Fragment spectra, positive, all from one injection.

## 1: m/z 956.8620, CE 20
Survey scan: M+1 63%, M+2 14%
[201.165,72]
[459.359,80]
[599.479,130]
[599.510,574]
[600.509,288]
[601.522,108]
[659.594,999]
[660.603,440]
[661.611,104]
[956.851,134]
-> The ion is C61H114NO6+. Class: Glycerolipids. Observed at 9.7 min.

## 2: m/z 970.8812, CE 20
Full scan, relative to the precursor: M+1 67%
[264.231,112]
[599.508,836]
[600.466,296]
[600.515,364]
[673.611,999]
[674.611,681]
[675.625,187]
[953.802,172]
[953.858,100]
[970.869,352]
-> The ion is C62H116NO6+. Class: Glycerolipids. Observed at 9.8 min.

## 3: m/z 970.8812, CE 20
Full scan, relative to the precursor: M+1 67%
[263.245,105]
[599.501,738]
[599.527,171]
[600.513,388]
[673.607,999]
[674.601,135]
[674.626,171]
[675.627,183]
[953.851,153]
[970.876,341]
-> triacylglycerol; TG 59:4; C62H112O6; [M+NH4]+. Observed at 9.8 min.

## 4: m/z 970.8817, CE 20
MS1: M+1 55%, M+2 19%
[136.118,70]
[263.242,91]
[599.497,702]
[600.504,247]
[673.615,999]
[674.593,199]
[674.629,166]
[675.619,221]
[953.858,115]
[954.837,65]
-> The ion is C62H116NO6+. Class: Glycerolipids. Observed at 9.8 min.

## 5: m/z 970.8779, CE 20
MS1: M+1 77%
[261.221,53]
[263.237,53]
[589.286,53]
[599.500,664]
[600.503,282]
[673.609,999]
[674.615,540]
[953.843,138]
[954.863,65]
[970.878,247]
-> The ion is C62H116NO6+. Class: Glycerolipids. Observed at 9.8 min.

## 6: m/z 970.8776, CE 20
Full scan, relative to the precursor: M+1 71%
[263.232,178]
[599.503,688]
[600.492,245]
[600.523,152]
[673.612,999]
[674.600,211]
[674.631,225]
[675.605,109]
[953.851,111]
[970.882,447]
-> The ion is C62H116NO6+. Class: Glycerolipids. Observed at 9.9 min.

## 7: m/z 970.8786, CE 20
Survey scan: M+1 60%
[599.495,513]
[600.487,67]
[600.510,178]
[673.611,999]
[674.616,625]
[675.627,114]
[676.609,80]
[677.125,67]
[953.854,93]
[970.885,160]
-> The ion is C62H116NO6+. Class: Glycerolipids. Observed at 9.9 min.

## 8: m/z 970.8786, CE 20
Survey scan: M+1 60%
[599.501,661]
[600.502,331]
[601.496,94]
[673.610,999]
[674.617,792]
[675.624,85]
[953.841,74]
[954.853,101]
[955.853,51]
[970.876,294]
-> The ion is C62H116NO6+. Class: Glycerolipids. Observed at 9.9 min.

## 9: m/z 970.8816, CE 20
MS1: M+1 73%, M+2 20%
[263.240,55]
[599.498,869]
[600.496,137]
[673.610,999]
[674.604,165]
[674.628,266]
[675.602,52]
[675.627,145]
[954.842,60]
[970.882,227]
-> The ion is C62H116NO6+. Class: Glycerolipids. Observed at 9.9 min.

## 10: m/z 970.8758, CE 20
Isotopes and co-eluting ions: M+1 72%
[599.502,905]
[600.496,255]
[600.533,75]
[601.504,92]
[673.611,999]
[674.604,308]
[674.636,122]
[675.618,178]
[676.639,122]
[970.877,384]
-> The ion is C62H116NO6+. Class: Glycerolipids. Observed at 9.9 min.

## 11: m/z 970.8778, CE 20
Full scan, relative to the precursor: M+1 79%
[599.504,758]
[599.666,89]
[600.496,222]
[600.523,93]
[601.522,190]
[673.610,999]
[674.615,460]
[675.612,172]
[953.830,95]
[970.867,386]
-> The ion is C62H116NO6+. Class: Glycerolipids. Observed at 9.9 min.

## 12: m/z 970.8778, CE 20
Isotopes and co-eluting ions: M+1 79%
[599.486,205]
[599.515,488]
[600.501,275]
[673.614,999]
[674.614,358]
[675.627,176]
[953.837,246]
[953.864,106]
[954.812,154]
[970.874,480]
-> The ion is C62H116NO6+. Class: Glycerolipids. Observed at 9.9 min.

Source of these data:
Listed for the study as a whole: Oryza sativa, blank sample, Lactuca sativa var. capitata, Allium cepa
MS platform: Waters Xevo G2 Q-Tof
Sample: organism: Allium sativum; tissue: rhizome
Dataset: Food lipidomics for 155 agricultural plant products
